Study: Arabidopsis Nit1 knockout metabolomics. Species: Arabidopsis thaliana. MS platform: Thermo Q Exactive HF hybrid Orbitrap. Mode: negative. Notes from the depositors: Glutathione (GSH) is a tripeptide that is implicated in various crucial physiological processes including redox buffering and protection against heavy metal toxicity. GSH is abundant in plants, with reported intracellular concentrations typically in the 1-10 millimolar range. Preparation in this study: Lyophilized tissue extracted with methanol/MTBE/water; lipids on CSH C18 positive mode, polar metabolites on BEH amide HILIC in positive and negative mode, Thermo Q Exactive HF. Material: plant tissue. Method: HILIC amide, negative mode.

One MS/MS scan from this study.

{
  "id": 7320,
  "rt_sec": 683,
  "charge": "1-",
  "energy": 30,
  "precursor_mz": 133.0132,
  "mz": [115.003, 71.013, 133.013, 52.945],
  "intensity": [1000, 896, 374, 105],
  "ann": ["C4H3O4- (H2O lost)", "C3H3O2- (CH2O3 lost)", "C4H5O5- (precursor)", ""]
}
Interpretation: Ion formula C4H5O5-; adduct and structure open. Estimated probability 0.92.
